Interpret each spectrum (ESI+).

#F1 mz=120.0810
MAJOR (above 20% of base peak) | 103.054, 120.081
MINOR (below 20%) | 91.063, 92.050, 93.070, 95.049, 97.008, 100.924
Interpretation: Composition C8H10N+; not identified further. May be an in-source fragment. It comes off at 2.7 min.
Fragment ions: 92.050 C6H6N+ loss of C2H4 | 93.070 C7H9+ loss of HCN | 103.054 C8H7+ loss of NH3 | 120.081 precursor

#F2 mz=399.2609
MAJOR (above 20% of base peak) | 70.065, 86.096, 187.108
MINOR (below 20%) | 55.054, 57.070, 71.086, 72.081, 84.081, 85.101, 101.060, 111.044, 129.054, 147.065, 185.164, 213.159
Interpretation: Ion C19H35N4O5+, likely [M+H]+ of C19H34N4O5; structure open. Class: Polypeptides. It comes off at 3.5 min.
Fragment ions: 57.070 C4H9+ | 70.065 C4H8N+ | 71.086 C5H11+ | 72.081 C4H10N+ | 84.081 C5H10N+ | 86.096 C5H12N+ | 101.060 C5H9O2+ | 111.044 C6H7O2+ | 129.054 C6H9O3+ | 147.065 C6H11O4+ | 185.164 C10H21N2O+ | 187.108 C8H15N2O3+ | 213.159 C11H21N2O2+
Candidates for C19H34N4O5 [M+H]+, with the chance of each: CC(C)CC(N)C(=O)NC(C(=O)N1CCCC1C(=O)NC(C)C(=O)O)C(C)C (in silico): 0.06 | CCC(C)C(N)C(=O)NC(C(=O)N1CCCC1C(=O)NC(C)C(=O)O)C(C)C (in silico): 0.04 | CCC(C)C(NC(=O)C(N)C(C)C)C(=O)N1CCCC1C(=O)NC(C)C(=O)O (in silico): 0.04 | not listed: 0.86

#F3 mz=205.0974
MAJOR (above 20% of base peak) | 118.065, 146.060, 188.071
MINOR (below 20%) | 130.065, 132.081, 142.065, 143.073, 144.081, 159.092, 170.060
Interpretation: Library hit: Tryptophan; C11H12N2O2; [M+H]+; NC(Cc1c[nH]c2ccccc12)C(=O)O. It comes off at 2.6 min.
Fragment ions: 118.065 C8H8N+ (*c1c[nH]c2ccccc12) | 130.065 C9H8N+ indolylmethyl (quinolinium) | 132.081 C9H10N+ (*Cc1c[nH]c2ccccc12) | 142.065 C10H8N+ loss of CH5NO2 | 144.081 C10H10N+ loss of CH3NO2 | 146.060 C9H8NO+ loss of C2H5NO | 159.092 C10H11N2+ tryptophan immonium | 170.060 C11H8NO+ loss of H2O + NH3 | 188.071 C11H10NO2+ loss of NH3

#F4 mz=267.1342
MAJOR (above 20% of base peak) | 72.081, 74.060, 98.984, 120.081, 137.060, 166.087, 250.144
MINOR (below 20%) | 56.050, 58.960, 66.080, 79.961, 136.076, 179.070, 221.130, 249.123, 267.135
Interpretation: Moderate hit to H-Thr-Phe-OH, CC(O)C(N)C(=O)NC(Cc1ccccc1)C(=O)O; C13H18N2O4 as [M+H]+. The formula is firmer than the structure. It comes off at 3.0 min.
Fragment ions: 56.050 C3H6N+ | 72.081 C4H10N+ | 74.060 C3H8NO+ | 120.081 C8H10N+ | 136.076 C8H10NO+ | 137.060 C8H9O2+ | 166.087 C9H12NO2+ | 179.070 C10H11O3+ loss of C3H8N2O | 249.123 C13H17N2O3+ loss of H2O | 267.135 precursor

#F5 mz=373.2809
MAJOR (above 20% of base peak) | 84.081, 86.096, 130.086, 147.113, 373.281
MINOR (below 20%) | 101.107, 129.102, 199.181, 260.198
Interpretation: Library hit: isoleucylisoleucyllysine; C18H36N4O4; [M+H]+; CCC(C)C(N)C(=O)NC(C(=O)NC(CCCCN)C(=O)O)C(C)CC. Isomers are not excluded. It comes off at 2.6 min.
Fragment ions: 84.081 C5H10N+ | 86.096 C5H12N+ | 101.107 C5H13N2+ | 129.102 C6H13N2O+ | 130.086 C6H12NO2+ | 147.113 C6H15N2O2+ | 199.181 C11H23N2O+ | 260.198 C12H26N3O3+ | 373.281 precursor

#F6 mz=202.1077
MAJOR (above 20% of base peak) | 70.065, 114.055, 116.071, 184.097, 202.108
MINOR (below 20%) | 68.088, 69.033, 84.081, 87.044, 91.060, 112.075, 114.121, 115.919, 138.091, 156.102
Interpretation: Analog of 3-hydroxybutyroyl 2-aminopentanoic acid (CCCC(NC(=O)CC(C)O)C(=O)O); mass difference -2.0157, -H2. 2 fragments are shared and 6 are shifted. Formula C9H15NO4, [M+H]+. Most simply two fewer hydrogens (one more ring or double bond), position undetermined. The link is tentative. It comes off at 2.9 min.
Fragment ions: 69.033 C4H5O+ | 70.065 C4H8N+ | 87.044 C4H7O2+ | 114.055 C5H8NO2+ loss of C4H8O2 | 116.071 C5H10NO2+ loss of C4H6O2 | 138.091 C8H12NO+ loss of CH2O2 + H2O | 156.102 C8H14NO2+ loss of CH2O2 | 184.097 C9H14NO3+ loss of H2O | 202.108 precursor

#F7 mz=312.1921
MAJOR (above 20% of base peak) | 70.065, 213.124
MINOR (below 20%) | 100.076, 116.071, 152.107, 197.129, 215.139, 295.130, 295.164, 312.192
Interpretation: Ion C15H26N3O4+, likely [M+H]+ of C15H25N3O4; structure open. It comes off at 3.0 min.
Fragment ions: 70.065 C4H8N+ | 100.076 C5H10NO+ | 116.071 C5H10NO2+ | 152.107 C9H14NO+ | 197.129 C10H17N2O2+ | 213.124 C10H17N2O3+ loss of C5H9NO | 295.164 C15H23N2O4+ loss of NH3 | 312.192 precursor
Candidates for C15H25N3O4 [M+H]+, with the chance of each: NCCCCC(=O)N1CCCC1C(=O)N1CCCC1C(=O)O (in silico): 0.16 | Val-pro-pro, CC(C)C(N)C(=O)N1CCCC1C(=O)N1CCCC1C(=O)O: 0.08 | not listed: 0.76

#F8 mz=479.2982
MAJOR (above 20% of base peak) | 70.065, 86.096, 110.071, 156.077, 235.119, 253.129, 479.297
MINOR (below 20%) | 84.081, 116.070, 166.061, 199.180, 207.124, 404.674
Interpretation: Ion C23H39N6O5+, likely [M+H]+ of C23H38N6O5; structure open. Class: Polypeptides. It comes off at 3.4 min.
Fragment ions: 70.065 C4H8N+ | 86.096 C5H12N+ | 110.071 C5H8N3+ | 156.077 C6H10N3O2+ | 166.061 C7H8N3O2+ | 199.180 C11H23N2O+ | 207.124 C10H15N4O+ | 235.119 C11H15N4O2+ | 253.129 C11H17N4O3+ | 479.297 precursor
Candidates for C23H38N6O5 [M+H]+, with the chance of each: CC(C)CC(N)C(=O)NC(CC(C)C)C(=O)N1CCCC1C(=O)NC(Cc1cnc[nH]1)C(=O)O (in silico): 0.05 | CCC(C)C(NC(=O)C(N)CC(C)C)C(=O)N1CCCC1C(=O)NC(Cc1cnc[nH]1)C(=O)O (in silico): 0.05 | not listed: 0.90

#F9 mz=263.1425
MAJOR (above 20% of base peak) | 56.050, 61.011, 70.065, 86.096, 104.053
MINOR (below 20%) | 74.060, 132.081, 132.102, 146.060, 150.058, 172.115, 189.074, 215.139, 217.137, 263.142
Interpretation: Ion C11H23N2O3S+, likely [M+H]+ of C11H22N2O3S; structure open. Class: Carboxylic acids and derivatives. It comes off at 3.4 min.
Fragment ions: 56.050 C3H6N+ | 61.011 C2H5S+ | 70.065 C4H8N+ | 74.060 C3H8NO+ | 86.096 C5H12N+ | 104.053 C4H10NS+ | 132.102 C6H14NO2+ | 172.115 C9H18NS+ loss of C2H5NO3 | 215.139 C10H19N2O3+ loss of CH4S | 217.137 C10H21N2OS+ loss of CH2O2 | 263.142 precursor
Candidates for C11H22N2O3S [M+H]+, with the chance of each: methionylisoleucine, CCC(C)C(NC(=O)C(N)CCSC)C(=O)O: 0.30 | Met-Leu, CSCCC(N)C(=O)NC(CC(C)C)C(=O)O: 0.17 | not listed: 0.53

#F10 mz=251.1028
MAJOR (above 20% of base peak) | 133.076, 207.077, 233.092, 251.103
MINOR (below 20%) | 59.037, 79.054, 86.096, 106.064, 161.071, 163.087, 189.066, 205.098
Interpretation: Composition C12H15N2O4+; not identified further. It comes off at 3.2 min.
Fragment ions: 79.054 C6H7+ | 106.064 C7H8N+ | 133.076 C8H9N2+ | 161.071 C9H9N2O+ loss of C3H6O3 | 163.087 C9H11N2O+ loss of C3H4O3 | 189.066 C10H9N2O2+ loss of C2H6O2 | 205.098 C11H13N2O2+ loss of CH2O2 | 207.077 C10H11N2O3+ loss of C2H4O | 233.092 C12H13N2O3+ loss of H2O | 251.103 precursor

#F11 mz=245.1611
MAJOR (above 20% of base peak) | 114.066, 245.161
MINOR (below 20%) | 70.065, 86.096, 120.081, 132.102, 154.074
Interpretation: Ion C10H21N4O3+, likely [M+H]+ of C10H20N4O3; structure open. It comes off at 3.2 min.
Fragment ions: 70.065 C4H8N+ | 86.096 C5H12N+ | 114.066 C4H8N3O+ | 120.081 C8H10N+ | 132.102 C6H14NO2+ | 245.161 precursor
Candidates for C10H20N4O3 [M+H]+, with the chance of each: CCC(C)C(NC(=O)CN(C)C(=N)N)C(=O)O: 0.11 | CC(C)CC(NC(=O)CN(C)C(=N)N)C(=O)O: 0.10 | not listed: 0.79

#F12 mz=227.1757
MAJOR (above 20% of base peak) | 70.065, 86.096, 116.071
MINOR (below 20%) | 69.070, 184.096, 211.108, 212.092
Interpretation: Composition C12H23N2O2+; not identified further. Class: Carboxylic acids and derivatives. It comes off at 3.0 min.
Fragment ions: 69.070 C5H9+ | 70.065 C4H8N+ | 86.096 C5H12N+ | 116.071 C5H10NO2+

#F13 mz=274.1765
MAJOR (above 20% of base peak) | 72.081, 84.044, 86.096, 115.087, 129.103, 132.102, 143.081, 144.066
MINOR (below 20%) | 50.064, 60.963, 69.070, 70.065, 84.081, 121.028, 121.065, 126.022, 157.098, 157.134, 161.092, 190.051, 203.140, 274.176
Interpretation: Ion C12H24N3O4+, likely [M+H]+ of C12H23N3O4; structure open. It comes off at 3.1 min.
Fragment ions: 69.070 C5H9+ | 70.065 C4H8N+ | 72.081 C4H10N+ | 84.044 C4H6NO+ | 84.081 C5H10N+ | 86.096 C5H12N+ | 115.087 C5H11N2O+ | 121.028 C7H5O2+ | 121.065 C8H9O+ | 129.103 C6H13N2O+ | 132.102 C6H14NO2+ | 143.081 C6H11N2O2+ | 144.066 C6H10NO3+ | 157.098 C7H13N2O2+ | 157.134 C8H17N2O+ | 161.092 C6H13N2O3+ | 203.140 C9H19N2O3+ loss of C3H5NO | 274.176 precursor
Candidates for C12H23N3O4 [M+H]+, with the chance of each: Ala-Ala-Leu, CC(C)CC(NC(=O)C(C)NC(=O)C(C)N)C(=O)O: 0.19 | Ala-Ala-Ile, CCC(C)C(NC(=O)C(C)NC(=O)C(C)N)C(=O)O: 0.14 | not listed: 0.67

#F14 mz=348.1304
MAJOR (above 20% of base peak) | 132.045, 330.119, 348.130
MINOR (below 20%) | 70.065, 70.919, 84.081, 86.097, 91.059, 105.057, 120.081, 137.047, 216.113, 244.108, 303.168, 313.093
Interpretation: Tentative composition C15H18N5O5+. Another ion of the same compound would help confirm this. It comes off at 3.4 min.
Fragment ions: 70.065 C4H8N+ | 84.081 C5H10N+ | 86.097 C5H12N+ | 105.057 C7H7N+• | 120.081 C8H10N+ | 132.045 C8H6NO+ | 244.108 C13H14N3O2+ | 313.093 C15H13N4O4+ loss of H2O + NH3 | 330.119 C15H16N5O4+ loss of H2O | 348.130 precursor

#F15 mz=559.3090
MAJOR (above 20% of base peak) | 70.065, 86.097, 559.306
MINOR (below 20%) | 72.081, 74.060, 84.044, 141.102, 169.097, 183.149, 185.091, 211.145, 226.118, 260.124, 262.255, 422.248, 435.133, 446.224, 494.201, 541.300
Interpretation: Ion C24H43N6O9+, likely [M+H]+ of C24H42N6O9; structure open. It comes off at 3.1 min.
Fragment ions: 70.065 C4H8N+ | 74.060 C3H8NO+ | 86.097 C5H12N+ | 141.102 C7H13N2O+ | 169.097 C8H13N2O2+ | 183.149 C10H19N2O+ | 211.145 C11H19N2O2+ | 226.118 C10H16N3O3+ | 446.224 C18H32N5O8+ | 541.300 C24H41N6O8+ loss of H2O | 559.306 precursor

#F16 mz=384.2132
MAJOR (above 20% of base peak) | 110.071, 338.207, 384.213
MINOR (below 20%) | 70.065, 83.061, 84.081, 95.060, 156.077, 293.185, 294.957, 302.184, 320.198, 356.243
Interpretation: Ion C18H30N3O6+, likely [M+H]+ of C18H29N3O6; structure open. It comes off at 3.5 min.
Fragment ions: 70.065 C4H8N+ | 83.061 C4H7N2+ | 84.081 C5H10N+ | 95.060 C5H7N2+ | 110.071 C5H8N3+ | 156.077 C6H10N3O2+ | 293.185 C16H25N2O3+ loss of C2H5NO3 | 320.198 C17H26N3O3+ loss of CH2O2 + H2O | 338.207 C17H28N3O4+ loss of CH2O2 | 384.213 precursor
Candidates for C18H29N3O6 [M+H]+, with the chance of each: O=C(O)CCCCCCCCCC(O)C(=O)NC(Cc1cnc[nH]1)C(=O)O (in silico): 0.12 | O=C(CCCCCCCC(=O)OCCCO)NC(Cc1c[nH]cn1)C(=O)O (in silico): 0.03 | not listed: 0.85

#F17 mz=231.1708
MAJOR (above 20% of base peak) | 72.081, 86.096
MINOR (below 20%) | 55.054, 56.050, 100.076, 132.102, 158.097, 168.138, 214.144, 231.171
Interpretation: Ion C11H23N2O3+, likely [M+H]+ of C11H22N2O3; structure open. It comes off at 3.5 min.
Fragment ions: 55.054 C4H7+ | 72.081 C4H10N+ | 86.096 C5H12N+ | 100.076 C5H10NO+ | 132.102 C6H14NO2+ loss of C5H9NO | 214.144 C11H20NO3+ loss of NH3 | 231.171 precursor
Candidates for C11H22N2O3 [M+H]+, with the chance of each: Valylleucine, CC(C)CC(NC(=O)C(N)C(C)C)C(=O)O: 0.15 | ValylIsoleucine, CCC(C)C(NC(=O)C(N)C(C)C)C(=O)O: 0.09 | not listed: 0.76

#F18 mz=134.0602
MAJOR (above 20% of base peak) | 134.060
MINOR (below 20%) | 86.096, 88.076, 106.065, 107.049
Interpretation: Ion C8H8NO+, likely [M+H]+ of C8H7NO; structure open. It comes off at 3.3 min.
Fragment ions: 106.065 C7H8N+ loss of CO | 107.049 C7H7O+ loss of HCN | 134.060 precursor
Candidates for C8H7NO [M+H]+, with the chance of each: 2-Oxindole, O=C1Cc2ccccc2N1: 0.19 | 6-ethenyliminocyclohexa-2,4-dien-1-one, C=CN=C1C=CC=CC1=O: 0.03 | not listed: 0.78

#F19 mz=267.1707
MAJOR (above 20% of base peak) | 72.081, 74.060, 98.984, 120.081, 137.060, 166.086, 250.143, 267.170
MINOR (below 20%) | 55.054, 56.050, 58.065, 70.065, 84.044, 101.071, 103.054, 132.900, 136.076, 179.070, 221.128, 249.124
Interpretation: Composition C14H23N2O3+; not identified further. Class: Phenols. It comes off at 3.1 min.
Fragment ions: 56.050 C3H6N+ | 58.065 C3H8N+ | 70.065 C4H8N+ | 72.081 C4H10N+ | 74.060 C3H8NO+ | 101.071 C4H9N2O+ | 120.081 C8H10N+ | 137.060 C8H9O2+ | 166.086 C9H12NO2+ | 179.070 C10H11O3+ loss of C4H12N2 | 221.128 C12H17N2O2+ loss of C2H6O | 250.143 C14H20NO3+ loss of NH3 | 267.170 precursor

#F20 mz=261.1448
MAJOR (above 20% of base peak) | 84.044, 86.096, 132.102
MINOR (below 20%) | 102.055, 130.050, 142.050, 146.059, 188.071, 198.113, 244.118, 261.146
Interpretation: Level 2: gamma-Glutamylleucine | C11H20N2O5 | [M+H]+ | C(CC(O)=NC(CC(C)C)C(=O)O)C(N)C(=O)O No standard was run, so an isomer is possible. It comes off at 3.2 min.
Fragment ions: 84.044 C4H6NO+ | 86.096 C5H12N+ | 102.055 C4H8NO2+ | 130.050 C5H8NO3+ | 132.102 C6H14NO2+ | 142.050 C6H8NO3+ | 198.113 C10H16NO3+ loss of CH5NO2 | 244.118 C11H18NO5+ loss of NH3 | 261.146 precursor

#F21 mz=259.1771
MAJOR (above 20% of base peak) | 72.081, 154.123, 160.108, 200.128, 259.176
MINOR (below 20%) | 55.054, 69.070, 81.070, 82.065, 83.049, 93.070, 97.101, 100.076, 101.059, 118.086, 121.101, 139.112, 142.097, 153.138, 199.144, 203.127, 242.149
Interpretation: Ion C11H23N4O3+, likely [M+H]+ of C11H22N4O3; structure open. Class: Carboxylic acids and derivatives. It comes off at 3.1 min.
Fragment ions: 55.054 C4H7+ | 69.070 C5H9+ | 72.081 C4H10N+ | 81.070 C6H9+ | 82.065 C5H8N+ | 83.049 C5H7O+ | 93.070 C7H9+ | 97.101 C7H13+ | 100.076 C5H10NO+ | 101.059 C5H9O2+ | 118.086 C5H12NO2+ | 121.101 C9H13+ | 139.112 C9H15O+ | 142.097 C6H12N3O+ | 153.138 C9H17N2+ | 154.123 C9H16NO+ | 160.108 C6H14N3O2+ loss of C5H9NO | 199.144 C10H19N2O2+ loss of CH4N2O | 200.128 C10H18NO3+ loss of CH5N3 | 242.149 C11H20N3O3+ loss of NH3 | 259.176 precursor
Candidates for C11H22N4O3 [M+H]+, with the chance of each: CC(C)C(NC(=O)CCCCNC(=N)N)C(=O)O (in silico): 0.18 | 5-[5-(diaminomethylideneamino)pentanoylamino]pentanoic acid, NC(N)=NCCCCC(=O)NCCCCC(=O)O: 0.04 | not listed: 0.78

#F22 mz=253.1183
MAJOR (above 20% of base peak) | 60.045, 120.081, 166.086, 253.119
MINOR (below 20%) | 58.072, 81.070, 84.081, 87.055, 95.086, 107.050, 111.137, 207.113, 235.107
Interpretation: C12H16N2O4, [M+H]+: Ser-phe or an isomer (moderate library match). O=C(NC(Cc1ccccc1)C(=O)O)C(N)CO. It comes off at 2.8 min.
Fragment ions: 60.045 C2H6NO+ | 81.070 C6H9+ | 84.081 C5H10N+ | 87.055 C3H7N2O+ | 95.086 C7H11+ | 120.081 C8H10N+ | 166.086 C9H12NO2+ loss of C3H5NO2 | 207.113 C11H15N2O2+ loss of CH2O2 | 235.107 C12H15N2O3+ loss of H2O | 253.119 precursor

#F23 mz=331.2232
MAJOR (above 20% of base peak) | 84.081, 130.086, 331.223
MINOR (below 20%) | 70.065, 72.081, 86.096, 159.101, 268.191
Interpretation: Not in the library, but it fragments like Lys-C8:0 (CCCCCCCC(=O)NC(CCCCN)C(=O)O) offset by +58.0055 = +C2H2O2. 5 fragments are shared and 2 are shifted. Ion C16H31N2O5+, neutral C16H30N2O5. Treat the relationship as a lead only. It comes off at 3.3 min.
Fragment ions: 70.065 C4H8N+ | 72.081 C4H10N+ | 84.081 C5H10N+ | 86.096 C5H12N+ | 130.086 C6H12NO2+ | 268.191 C15H26NO3+ loss of CH5NO2 | 331.223 precursor

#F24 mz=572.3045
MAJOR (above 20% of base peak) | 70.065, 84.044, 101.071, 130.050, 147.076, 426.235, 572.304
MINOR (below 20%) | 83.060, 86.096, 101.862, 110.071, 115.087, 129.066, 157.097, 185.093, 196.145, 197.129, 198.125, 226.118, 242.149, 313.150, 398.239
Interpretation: Ion C24H42N7O9+, likely [M+H]+ of C24H41N7O9; structure open. It comes off at 3.1 min.
Fragment ions: 70.065 C4H8N+ | 83.060 C4H7N2+ | 84.044 C4H6NO+ | 86.096 C5H12N+ | 101.071 C4H9N2O+ | 110.071 C5H8N3+ | 115.087 C5H11N2O+ | 129.066 C5H9N2O2+ | 130.050 C5H8NO3+ | 147.076 C5H11N2O3+ | 157.097 C7H13N2O2+ | 185.093 C8H13N2O3+ | 196.145 C10H18N3O+ | 197.129 C10H17N2O2+ | 226.118 C10H16N3O3+ | 426.235 C19H32N5O6+ | 572.304 precursor

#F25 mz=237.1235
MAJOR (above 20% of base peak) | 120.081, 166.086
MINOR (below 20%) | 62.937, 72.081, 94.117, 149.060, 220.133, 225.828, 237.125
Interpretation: Composition C12H17N2O3+; not identified further. Class: Carboxylic acids and derivatives. It comes off at 3.1 min.
Fragment ions: 72.081 C4H10N+ | 120.081 C8H10N+ | 149.060 C9H9O2+ loss of C3H8N2O | 166.086 C9H12NO2+ loss of C3H5NO | 237.125 precursor
Candidates for C12H16N2O3 [M+H]+, with the chance of each: Ala-phe, CC(N)C(=O)NC(Cc1ccccc1)C(=O)O: 0.29 | 2-(ethylcarbamoylamino)-3-phenylpropanoic acid, CCNC(=O)NC(Cc1ccccc1)C(=O)O: 0.08 | beta-Ala-Phe, NCCC(=O)NC(Cc1ccccc1)C(=O)O: 0.03 | not listed: 0.60

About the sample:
Sample origin: Mus musculus
Mass spectrometer: Q Exactive
Study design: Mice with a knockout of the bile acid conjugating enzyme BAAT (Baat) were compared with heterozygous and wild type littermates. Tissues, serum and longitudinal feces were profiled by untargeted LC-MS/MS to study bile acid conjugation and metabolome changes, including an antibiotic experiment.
Material: feces
Genotype: heterozygous Baat knockout
Extract: 70% methanol
Study: BAAT knockout mouse metabolome
Tags: Mouse, bile acid, BAAT
